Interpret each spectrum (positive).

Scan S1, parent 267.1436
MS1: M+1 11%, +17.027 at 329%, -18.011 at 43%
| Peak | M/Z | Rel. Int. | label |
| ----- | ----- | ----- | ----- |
| 1 | 73.0291 | 17 | C3H5O2+ |
| 2 | 74.0608 | 8 |  |
| 3 | 88.9789 | 4 |  |
| 4 | 89.0602 | 7 | C4H9O2+ |
| 5 | 98.9847 | 16 |  |
| 6 | 99.0445 | 100 | C5H7O2+ |
| 7 | 117.0548 | 14 | C5H9O3+ |
| 8 | 161.0810 | 7 | C7H13O4+ |
| 9 | 249.1340 | 5 | C11H21O6+ |
-> Ion C11H23O7+, likely [M+H]+ of C11H22O7; structure open. (p = 0.98). tR 4.1 min. CE 35.
Chance of each structure for C11H22O7 [M+H]+: O=C(O)CCOCCOCCOCCOCCO (in silico): 0.04; O=C(CCO)OCCOCCOCCOCCO (in silico): 0.03; O=C(CCOCCO)OCCOCCOCCO (in silico): 0.03; something else: 0.90

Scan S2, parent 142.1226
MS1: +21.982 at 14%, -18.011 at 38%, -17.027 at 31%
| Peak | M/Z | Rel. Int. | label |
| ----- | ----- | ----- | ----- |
| 1 | 73.0370 | 16 |  |
| 2 | 78.0285 | 16 |  |
| 3 | 83.0862 | 45 | C6H11+ |
| 4 | 97.1019 | 56 | C7H13+ |
| 5 | 142.1228 | 100 | C8H16NO+ precursor |
-> Ion formula C8H16NO+; adduct and structure open. (p = 0.99). tR 4.1 min. CE 35.

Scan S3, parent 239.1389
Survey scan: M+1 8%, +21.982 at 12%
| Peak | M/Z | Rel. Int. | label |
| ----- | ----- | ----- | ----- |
| 1 | 56.0503 | 18 | C3H6N+ |
| 2 | 89.0602 | 3 |  |
| 3 | 110.0602 | 3 | C6H8NO+ |
| 4 | 148.1121 | 10 | C10H14N+ |
| 5 | 164.1071 | 6 | C10H14NO+ |
| 6 | 165.1388 | 12 | C10H17N2+ |
| 7 | 166.1229 | 7 | C10H16NO+ |
| 8 | 176.1071 | 13 | C11H14NO+ |
| 9 | 193.1337 | 76 | C11H17N2O+ |
| 10 | 194.1177 | 6 | C11H16NO2+ |
| 11 | 212.1282 | 14 | C11H18NO3+ |
| 12 | 221.1284 | 21 | C12H17N2O2+ |
| 13 | 239.1389 | 100 | C12H19N2O3+ precursor |
-> Ion formula C12H19N2O3+; adduct and structure open. Class: Carboxylic acids and derivatives. (p = 0.98). tR 4.1 min. CE 35.

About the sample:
Acquired on: Q Exactive
Time: 6 hours
Material: marine particulate matter on filter
Method: HILIC positive mode DDA
Setting: Puget Sound seawater, 8 m depth, summer
Treatment: 13C7,15N-labelled homarine
Latitude and longitude as deposited: 48.15 N, 123.01 W
Dose: 90 nM
Study: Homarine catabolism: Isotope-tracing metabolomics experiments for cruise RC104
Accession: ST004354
